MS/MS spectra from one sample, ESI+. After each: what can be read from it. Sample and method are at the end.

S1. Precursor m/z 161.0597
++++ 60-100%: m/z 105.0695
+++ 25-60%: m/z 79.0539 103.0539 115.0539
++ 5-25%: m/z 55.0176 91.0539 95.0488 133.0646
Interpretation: Composition C10H9O2+; not identified further. Retention 10.5 min.
Peak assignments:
  133.0646 C9H9O+ (CO lost)
  115.0539 C9H7+ (CH2O2 lost)
  105.0695 C8H9+ (C2O2 lost)
  103.0539 C8H7+ (C2H2O2 lost)
  95.0488 C6H7O+ (C4H2O lost)
  91.0539 C7H7+ (C3H2O2 lost)
  79.0539 C6H7+ (C4H2O2 lost)
  55.0176 C3H3O+

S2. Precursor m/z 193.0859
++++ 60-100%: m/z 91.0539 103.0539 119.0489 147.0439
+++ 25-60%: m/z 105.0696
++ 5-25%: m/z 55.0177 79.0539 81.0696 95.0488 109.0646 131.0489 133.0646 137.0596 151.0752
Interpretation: Composition C11H13O3+; not identified further. Retention 10.5 min.
Peak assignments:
  151.0752 C9H11O2+ (C2H2O lost)
  147.0439 C9H7O2+ (C2H6O lost)
  137.0596 C8H9O2+ (C3H4O lost)
  133.0646 C9H9O+ (C2H4O2 lost)
  131.0489 C9H7O+ (C2H6O2 lost)
  119.0489 C8H7O+ (C3H6O2 lost)
  109.0646 C7H9O+ (C4H4O2 lost)
  105.0696 C8H9+ (C3H4O3 lost)
  103.0539 C8H7+ (C3H6O3 lost)
  95.0488 C6H7O+ (C5H6O2 lost)
  91.0539 C7H7+
  81.0696 C6H9+
  79.0539 C6H7+
  55.0177 C3H3O+

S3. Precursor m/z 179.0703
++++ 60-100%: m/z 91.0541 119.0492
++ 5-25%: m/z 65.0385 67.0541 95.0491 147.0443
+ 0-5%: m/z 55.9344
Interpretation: Composition C10H11O3+; not identified further. Retention 10.5 min.
Structure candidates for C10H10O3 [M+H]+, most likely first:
  Coniferyl aldehyde, COc1cc(C=CC=O)ccc1O (0.06)
  CC=CC1=CC(=O)C(OC)=CC1=O (in silico) (0.05)
  other (0.89)
Peak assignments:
  147.0443 C9H7O2+ (CH4O lost)
  119.0492 C8H7O+ (C2H4O2 lost)
  95.0491 C6H7O+ (C4H4O2 lost)
  91.0541 C7H7+ (C3H4O3 lost)
  67.0541 C5H7+
  65.0385 C5H5+

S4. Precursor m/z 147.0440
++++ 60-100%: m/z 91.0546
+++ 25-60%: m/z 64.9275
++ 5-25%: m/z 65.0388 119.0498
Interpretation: Composition C9H7O2+; not identified further. Retention 10.5 min.
Peak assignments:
  119.0498 C8H7O+ (CO lost)
  91.0546 C7H7+ (C2O2 lost)
  65.0388 C5H5+ (C4H2O2 lost)

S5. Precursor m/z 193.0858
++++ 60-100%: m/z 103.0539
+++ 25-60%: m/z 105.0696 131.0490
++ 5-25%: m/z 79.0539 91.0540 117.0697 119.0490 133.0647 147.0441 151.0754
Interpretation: Composition C11H13O3+; not identified further. Retention 10.6 min.
Peak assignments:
  151.0754 C9H11O2+ (C2H2O lost)
  147.0441 C9H7O2+ (C2H6O lost)
  133.0647 C9H9O+ (C2H4O2 lost)
  131.0490 C9H7O+ (C2H6O2 lost)
  119.0490 C8H7O+ (C3H6O2 lost)
  117.0697 C9H9+ (C2H4O3 lost)
  105.0696 C8H9+ (C3H4O3 lost)
  103.0539 C8H7+ (C3H6O3 lost)
  91.0540 C7H7+
  79.0539 C6H7+

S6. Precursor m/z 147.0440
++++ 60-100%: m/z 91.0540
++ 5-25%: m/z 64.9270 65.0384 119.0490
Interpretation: Composition C9H7O2+; not identified further. Retention 10.6 min.
Peak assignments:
  119.0490 C8H7O+ (CO lost)
  91.0540 C7H7+ (C2O2 lost)
  65.0384 C5H5+ (C4H2O2 lost)

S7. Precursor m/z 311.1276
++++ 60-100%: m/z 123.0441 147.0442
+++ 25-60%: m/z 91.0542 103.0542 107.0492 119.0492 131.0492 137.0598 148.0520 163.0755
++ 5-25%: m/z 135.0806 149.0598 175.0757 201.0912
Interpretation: Composition C19H19O4+; not identified further. Retention 10.6 min.
Peak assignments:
  201.0912 C13H13O2+
  175.0757 C11H11O2+
  163.0755 C10H11O2+
  149.0598 C9H9O2+
  148.0520 C9H8O2+•
  147.0442 C9H7O2+
  137.0598 C8H9O2+
  135.0806 C9H11O+
  131.0492 C9H7O+
  123.0441 C7H7O2+
  119.0492 C8H7O+
  107.0492 C7H7O+
  103.0542 C8H7+
  91.0542 C7H7+

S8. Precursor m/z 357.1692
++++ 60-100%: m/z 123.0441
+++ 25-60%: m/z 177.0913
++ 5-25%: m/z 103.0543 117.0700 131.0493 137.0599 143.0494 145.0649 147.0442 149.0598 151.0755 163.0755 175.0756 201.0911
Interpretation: Composition C21H25O5+; not identified further. Retention 10.6 min.
Peak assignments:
  201.0911 C13H13O2+
  177.0913 C11H13O2+
  175.0756 C11H11O2+
  163.0755 C10H11O2+
  151.0755 C9H11O2+
  149.0598 C9H9O2+
  147.0442 C9H7O2+
  145.0649 C10H9O+
  143.0494 C10H7O+
  137.0599 C8H9O2+
  131.0493 C9H7O+
  123.0441 C7H7O2+
  117.0700 C9H9+
  103.0543 C8H7+

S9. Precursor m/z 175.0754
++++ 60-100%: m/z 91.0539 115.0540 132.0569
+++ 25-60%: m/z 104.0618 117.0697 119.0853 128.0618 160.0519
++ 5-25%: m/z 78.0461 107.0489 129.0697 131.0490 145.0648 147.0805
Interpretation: Composition C11H11O2+; not identified further. Retention 10.6 min.
Peak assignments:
  160.0519 C10H8O2+•
  147.0805 C10H11O+ (CO lost)
  145.0648 C10H9O+ (CH2O lost)
  132.0569 C9H8O+•
  131.0490 C9H7O+ (C2H4O lost)
  129.0697 C10H9+ (CH2O2 lost)
  128.0618 C10H8+•
  119.0853 C9H11+ (C2O2 lost)
  117.0697 C9H9+ (C2H2O2 lost)
  115.0540 C9H7+ (C2H4O2 lost)
  107.0489 C7H7O+ (C4H4O lost)
  104.0618 C8H8+•
  91.0539 C7H7+ (C4H4O2 lost)
  78.0461 C6H6+•

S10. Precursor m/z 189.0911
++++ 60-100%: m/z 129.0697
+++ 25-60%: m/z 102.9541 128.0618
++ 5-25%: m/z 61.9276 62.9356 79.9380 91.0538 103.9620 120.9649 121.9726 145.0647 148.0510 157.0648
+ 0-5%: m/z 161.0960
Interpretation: Composition C12H13O2+; not identified further. Retention 10.6 min.
Structure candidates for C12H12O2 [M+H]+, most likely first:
  7-methoxy-5-prop-2-enyl-1-benzofuran, C=CCc1cc(OC)c2occc2c1 (0.11)
  other (0.89)
Peak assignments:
  161.0960 C11H13O+ (CO lost)
  157.0648 C11H9O+ (CH4O lost)
  145.0647 C10H9O+ (C2H4O lost)
  129.0697 C10H9+ (C2H4O2 lost)
  128.0618 C10H8+•
  91.0538 C7H7+ (C5H6O2 lost)

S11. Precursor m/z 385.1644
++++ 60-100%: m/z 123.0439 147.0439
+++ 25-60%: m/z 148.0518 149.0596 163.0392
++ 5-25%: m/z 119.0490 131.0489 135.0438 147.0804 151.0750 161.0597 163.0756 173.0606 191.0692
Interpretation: Composition C22H25O6+; not identified further. Retention 10.7 min.
Peak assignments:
  191.0692 C11H11O3+
  163.0756 C10H11O2+
  163.0392 C9H7O3+
  161.0597 C10H9O2+
  151.0750 C9H11O2+
  149.0596 C9H9O2+
  148.0518 C9H8O2+•
  147.0804 C10H11O+
  147.0439 C9H7O2+
  135.0438 C8H7O2+
  131.0489 C9H7O+
  123.0439 C7H7O2+
  119.0490 C8H7O+

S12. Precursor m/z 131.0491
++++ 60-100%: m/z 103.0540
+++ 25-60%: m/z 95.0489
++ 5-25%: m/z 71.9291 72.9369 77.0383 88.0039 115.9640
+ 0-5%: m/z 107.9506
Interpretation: Composition C9H7O+; not identified further. Retention 10.7 min.
Peak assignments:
  103.0540 C8H7+ (CO lost)
  77.0383 C6H5+ (C3H2O lost)

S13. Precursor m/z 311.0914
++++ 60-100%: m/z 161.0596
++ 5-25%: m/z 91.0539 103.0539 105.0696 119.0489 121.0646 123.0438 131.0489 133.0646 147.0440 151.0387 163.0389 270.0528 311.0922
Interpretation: Composition C18H15O5+; not identified further. Retention 10.8 min.
Peak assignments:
  311.0922 precursor
  163.0389 C9H7O3+
  161.0596 C10H9O2+
  151.0387 C8H7O3+
  147.0440 C9H7O2+
  133.0646 C9H9O+
  131.0489 C9H7O+
  123.0438 C7H7O2+
  121.0646 C8H9O+
  119.0489 C8H7O+
  105.0696 C8H9+
  103.0539 C8H7+
  91.0539 C7H7+

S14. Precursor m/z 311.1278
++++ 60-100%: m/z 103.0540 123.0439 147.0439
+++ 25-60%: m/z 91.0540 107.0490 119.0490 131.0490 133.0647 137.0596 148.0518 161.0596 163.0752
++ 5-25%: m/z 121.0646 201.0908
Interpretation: Composition C19H19O4+; not identified further. Retention 10.8 min.
Peak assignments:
  201.0908 C13H13O2+
  163.0752 C10H11O2+
  161.0596 C10H9O2+
  148.0518 C9H8O2+•
  147.0439 C9H7O2+
  137.0596 C8H9O2+
  133.0647 C9H9O+
  131.0490 C9H7O+
  123.0439 C7H7O2+
  121.0646 C8H9O+
  119.0490 C8H7O+
  107.0490 C7H7O+
  103.0540 C8H7+
  91.0540 C7H7+

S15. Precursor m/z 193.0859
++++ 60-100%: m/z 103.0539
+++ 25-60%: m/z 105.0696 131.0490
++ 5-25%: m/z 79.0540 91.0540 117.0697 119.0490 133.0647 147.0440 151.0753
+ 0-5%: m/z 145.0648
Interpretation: Composition C11H13O3+; not identified further. Retention 10.8 min.
Peak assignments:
  151.0753 C9H11O2+ (C2H2O lost)
  147.0440 C9H7O2+ (C2H6O lost)
  145.0648 C10H9O+ (CH4O2 lost)
  133.0647 C9H9O+ (C2H4O2 lost)
  131.0490 C9H7O+ (C2H6O2 lost)
  119.0490 C8H7O+ (C3H6O2 lost)
  117.0697 C9H9+ (C2H4O3 lost)
  105.0696 C8H9+ (C3H4O3 lost)
  103.0539 C8H7+ (C3H6O3 lost)
  91.0540 C7H7+
  79.0540 C6H7+

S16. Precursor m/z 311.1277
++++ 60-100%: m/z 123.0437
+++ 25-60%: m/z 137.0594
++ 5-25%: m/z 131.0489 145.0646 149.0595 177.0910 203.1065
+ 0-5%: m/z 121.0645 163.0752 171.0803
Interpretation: Composition C19H19O4+; not identified further. Retention 10.8 min.
Peak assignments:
  203.1065 C13H15O2+
  177.0910 C11H13O2+
  171.0803 C12H11O+
  163.0752 C10H11O2+
  149.0595 C9H9O2+
  145.0646 C10H9O+
  137.0594 C8H9O2+
  131.0489 C9H7O+
  123.0437 C7H7O2+
  121.0645 C8H9O+

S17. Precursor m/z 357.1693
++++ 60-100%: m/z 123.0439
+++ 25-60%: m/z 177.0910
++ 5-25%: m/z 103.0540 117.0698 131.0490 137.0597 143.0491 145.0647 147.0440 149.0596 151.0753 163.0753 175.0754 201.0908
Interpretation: Composition C21H25O5+; not identified further. Retention 10.8 min.
Peak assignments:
  201.0908 C13H13O2+
  177.0910 C11H13O2+
  175.0754 C11H11O2+
  163.0753 C10H11O2+
  151.0753 C9H11O2+
  149.0596 C9H9O2+
  147.0440 C9H7O2+
  145.0647 C10H9O+
  143.0491 C10H7O+
  137.0597 C8H9O2+
  131.0490 C9H7O+
  123.0439 C7H7O2+
  117.0698 C9H9+
  103.0540 C8H7+

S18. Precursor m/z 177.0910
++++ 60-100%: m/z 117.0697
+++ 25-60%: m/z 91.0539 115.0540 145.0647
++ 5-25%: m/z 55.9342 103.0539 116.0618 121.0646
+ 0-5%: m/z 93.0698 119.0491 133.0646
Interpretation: Composition C11H13O2+; not identified further. Retention 10.8 min.
Peak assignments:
  145.0647 C10H9O+ (CH4O lost)
  133.0646 C9H9O+ (C2H4O lost)
  121.0646 C8H9O+ (C3H4O lost)
  119.0491 C8H7O+ (C3H6O lost)
  117.0697 C9H9+ (C2H4O2 lost)
  115.0540 C9H7+ (C2H6O2 lost)
  103.0539 C8H7+ (C3H6O2 lost)
  93.0698 C7H9+ (C4H4O2 lost)
  91.0539 C7H7+ (C4H6O2 lost)

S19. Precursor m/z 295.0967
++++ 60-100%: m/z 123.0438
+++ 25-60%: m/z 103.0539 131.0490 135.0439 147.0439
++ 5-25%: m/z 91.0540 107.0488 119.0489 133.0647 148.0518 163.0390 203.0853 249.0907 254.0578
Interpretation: Composition C18H15O4+; not identified further. Retention 10.8 min.
Peak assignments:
  249.0907 C17H13O2+ (CH2O2 lost)
  203.0853 C16H11+ (C2H4O4 lost)
  163.0390 C9H7O3+
  147.0439 C9H7O2+
  135.0439 C8H7O2+
  133.0647 C9H9O+
  131.0490 C9H7O+
  123.0438 C7H7O2+
  119.0489 C8H7O+
  107.0488 C7H7O+
  103.0539 C8H7+
  91.0540 C7H7+

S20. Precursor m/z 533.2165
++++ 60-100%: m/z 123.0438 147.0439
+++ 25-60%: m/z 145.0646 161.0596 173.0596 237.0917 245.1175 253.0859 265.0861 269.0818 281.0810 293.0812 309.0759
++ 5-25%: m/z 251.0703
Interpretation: No annotation. Retention 10.8 min.

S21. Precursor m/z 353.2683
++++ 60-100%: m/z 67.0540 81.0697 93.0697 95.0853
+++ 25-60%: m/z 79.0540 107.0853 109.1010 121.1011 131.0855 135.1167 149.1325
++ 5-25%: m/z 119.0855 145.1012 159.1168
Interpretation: Lipid MG 18:3 (C21H36O4, [M+H]+); chains and positions are not fixed. Retention 10.9 min.
Peak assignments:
  159.1168 C12H15+
  149.1325 C11H17+
  145.1012 C11H13+
  135.1167 C10H15+
  131.0855 C10H11+
  121.1011 C9H13+
  119.0855 C9H11+
  109.1010 C8H13+
  107.0853 C8H11+
  95.0853 C7H11+
  93.0697 C7H9+
  81.0697 C6H9+
  79.0540 C6H7+
  67.0540 C5H7+

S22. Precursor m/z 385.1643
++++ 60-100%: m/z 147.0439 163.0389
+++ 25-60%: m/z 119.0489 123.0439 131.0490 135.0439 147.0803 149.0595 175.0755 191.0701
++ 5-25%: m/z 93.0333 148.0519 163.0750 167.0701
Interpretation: Composition C22H25O6+; not identified further. Retention 10.9 min.
Peak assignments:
  191.0701 C11H11O3+
  175.0755 C11H11O2+
  167.0701 C9H11O3+
  163.0750 C10H11O2+
  163.0389 C9H7O3+
  149.0595 C9H9O2+
  148.0519 C9H8O2+•
  147.0803 C10H11O+
  147.0439 C9H7O2+
  135.0439 C8H7O2+
  131.0490 C9H7O+
  123.0439 C7H7O2+
  119.0489 C8H7O+
  93.0333 C6H5O+

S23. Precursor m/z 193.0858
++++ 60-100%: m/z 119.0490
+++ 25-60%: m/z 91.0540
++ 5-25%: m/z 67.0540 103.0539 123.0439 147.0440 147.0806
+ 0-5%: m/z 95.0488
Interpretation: Composition C11H13O3+; not identified further. Retention 10.9 min.
Peak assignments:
  147.0806 C10H11O+ (CH2O2 lost)
  147.0440 C9H7O2+ (C2H6O lost)
  123.0439 C7H7O2+ (C4H6O lost)
  119.0490 C8H7O+ (C3H6O2 lost)
  103.0539 C8H7+ (C3H6O3 lost)
  95.0488 C6H7O+ (C5H6O2 lost)
  91.0540 C7H7+
  67.0540 C5H7+

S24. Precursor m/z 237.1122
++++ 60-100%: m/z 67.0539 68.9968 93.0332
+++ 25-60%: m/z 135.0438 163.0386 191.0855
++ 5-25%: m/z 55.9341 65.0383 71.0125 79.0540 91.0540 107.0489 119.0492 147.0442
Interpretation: Likely formula C13H16O4 ([M+H]+, ion C13H17O4+). Retention 10.9 min.
Peak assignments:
  163.0386 C9H7O3+ (C4H10O lost)
  147.0442 C9H7O2+ (C4H10O2 lost)
  135.0438 C8H7O2+
  119.0492 C8H7O+
  107.0489 C7H7O+
  93.0332 C6H5O+
  91.0540 C7H7+
  79.0540 C6H7+
  71.0125 C3H3O2+
  68.9968 C3HO2+
  67.0539 C5H7+
  65.0383 C5H5+

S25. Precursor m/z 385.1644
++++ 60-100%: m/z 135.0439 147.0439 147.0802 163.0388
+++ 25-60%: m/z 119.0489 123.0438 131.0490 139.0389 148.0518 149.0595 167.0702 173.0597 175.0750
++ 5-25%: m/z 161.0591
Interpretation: Composition C22H25O6+; not identified further. Retention 10.9 min.
Peak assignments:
  175.0750 C11H11O2+
  173.0597 C11H9O2+
  167.0702 C9H11O3+
  163.0388 C9H7O3+
  161.0591 C10H9O2+
  149.0595 C9H9O2+
  148.0518 C9H8O2+•
  147.0802 C10H11O+
  147.0439 C9H7O2+
  139.0389 C7H7O3+
  135.0439 C8H7O2+
  131.0490 C9H7O+
  123.0438 C7H7O2+
  119.0489 C8H7O+

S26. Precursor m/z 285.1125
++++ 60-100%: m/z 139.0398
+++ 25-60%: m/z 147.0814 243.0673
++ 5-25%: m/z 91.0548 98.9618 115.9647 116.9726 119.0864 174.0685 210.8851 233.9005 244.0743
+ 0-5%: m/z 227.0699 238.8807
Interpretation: No confident match or formula. Retention 11.0 min.

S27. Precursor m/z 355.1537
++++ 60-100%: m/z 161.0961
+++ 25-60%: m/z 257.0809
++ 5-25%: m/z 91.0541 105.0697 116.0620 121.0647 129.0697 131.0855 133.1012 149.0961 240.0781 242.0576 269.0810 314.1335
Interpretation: Tentative composition C21H23O5+. Retention 11.0 min.
Peak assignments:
  269.0810 C16H13O4+ (C5H10O lost)
  257.0809 C15H13O4+ (C6H10O lost)
  161.0961 C11H13O+
  149.0961 C10H13O+
  133.1012 C10H13+
  131.0855 C10H11+
  129.0697 C10H9+
  121.0647 C8H9O+
  105.0697 C8H9+
  91.0541 C7H7+

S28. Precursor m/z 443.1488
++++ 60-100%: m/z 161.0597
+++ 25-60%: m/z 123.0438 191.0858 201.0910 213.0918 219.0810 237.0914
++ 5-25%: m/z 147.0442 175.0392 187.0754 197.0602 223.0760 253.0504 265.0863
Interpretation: Likely formula C27H22O6 ([M+H]+, ion C27H23O6+). Class: 2-arylbenzofuran flavonoids. Retention 11.0 min.
Structure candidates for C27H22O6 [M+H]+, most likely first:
  Mulberrofuran H, CC12C=C(c3c(O)cc(-c4cc5ccc(O)cc5o4)cc3O)CC(C1)c1ccc(O)cc1O2 (0.60)
  other (0.40)
Peak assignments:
  265.0863 C17H13O3+
  237.0914 C16H13O2+
  219.0810 C16H11O+
  201.0910 C13H13O2+
  197.0602 C13H9O2+
  191.0858 C15H11+
  187.0754 C12H11O2+
  175.0392 C10H7O3+
  161.0597 C10H9O2+
  147.0442 C9H7O2+
  123.0438 C7H7O2+

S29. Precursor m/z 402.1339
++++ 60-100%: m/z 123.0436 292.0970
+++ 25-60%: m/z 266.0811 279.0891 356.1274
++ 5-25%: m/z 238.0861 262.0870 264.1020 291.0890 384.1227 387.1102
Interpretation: Composition C24H20NO5+; not identified further. Retention 11.0 min.
Peak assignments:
  387.1102 C23H17NO5+•
  384.1227 C24H18NO4+ (H2O lost)
  356.1274 C23H18NO3+ (CH2O2 lost)
  292.0970 C18H14NO3+
  291.0890 C18H13NO3+•
  279.0891 C17H13NO3+•
  266.0811 C16H12NO3+
  264.1020 C17H14NO2+
  238.0861 C15H12NO2+
  123.0436 C7H7O2+

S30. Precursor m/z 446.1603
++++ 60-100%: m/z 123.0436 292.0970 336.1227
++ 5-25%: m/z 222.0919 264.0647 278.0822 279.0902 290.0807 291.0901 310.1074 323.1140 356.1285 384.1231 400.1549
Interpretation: Composition C26H24NO6+; not identified further. Retention 11.1 min.
Peak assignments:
  384.1231 C24H18NO4+ (C2H6O2 lost)
  336.1227 C20H18NO4+
  323.1140 C19H17NO4+•
  310.1074 C18H16NO4+
  292.0970 C18H14NO3+
  290.0807 C18H12NO3+
  264.0647 C16H10NO3+
  123.0436 C7H7O2+

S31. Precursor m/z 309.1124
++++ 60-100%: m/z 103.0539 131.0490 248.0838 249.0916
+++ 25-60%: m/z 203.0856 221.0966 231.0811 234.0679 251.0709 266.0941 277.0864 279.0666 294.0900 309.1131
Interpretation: Composition C19H17O4+; not identified further. Retention 11.2 min.
Peak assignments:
  309.1131 precursor
  266.0941 C17H14O3+•
  234.0679 C16H10O2+•
  221.0966 C16H13O+ (C3H4O3 lost)
  203.0856 C16H11+
  131.0490 C9H7O+
  103.0539 C8H7+

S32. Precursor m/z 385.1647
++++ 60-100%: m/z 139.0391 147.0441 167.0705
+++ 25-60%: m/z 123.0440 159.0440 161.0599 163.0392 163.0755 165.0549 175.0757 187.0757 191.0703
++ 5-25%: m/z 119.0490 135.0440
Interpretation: Composition C22H25O6+; not identified further. Retention 11.2 min.
Peak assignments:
  191.0703 C11H11O3+
  187.0757 C12H11O2+
  175.0757 C11H11O2+
  167.0705 C9H11O3+
  165.0549 C9H9O3+
  163.0755 C10H11O2+
  163.0392 C9H7O3+
  161.0599 C10H9O2+
  159.0440 C10H7O2+
  147.0441 C9H7O2+
  139.0391 C7H7O3+
  135.0440 C8H7O2+
  123.0440 C7H7O2+
  119.0490 C8H7O+

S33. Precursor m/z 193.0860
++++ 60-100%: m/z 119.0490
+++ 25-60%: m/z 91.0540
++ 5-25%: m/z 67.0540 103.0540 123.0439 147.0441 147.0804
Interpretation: Composition C11H13O3+; not identified further. Retention 11.2 min.
Peak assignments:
  147.0804 C10H11O+ (CH2O2 lost)
  147.0441 C9H7O2+ (C2H6O lost)
  123.0439 C7H7O2+ (C4H6O lost)
  119.0490 C8H7O+ (C3H6O2 lost)
  103.0540 C8H7+ (C3H6O3 lost)
  91.0540 C7H7+
  67.0540 C5H7+

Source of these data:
Source: Piper
Instrument: Orbitrap ID-X
Preparation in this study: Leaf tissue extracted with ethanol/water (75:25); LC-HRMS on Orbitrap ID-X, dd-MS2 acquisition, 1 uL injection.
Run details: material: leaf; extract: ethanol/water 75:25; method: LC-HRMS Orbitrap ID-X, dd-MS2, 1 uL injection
Project: Piper Plants LC-HRMS Screening
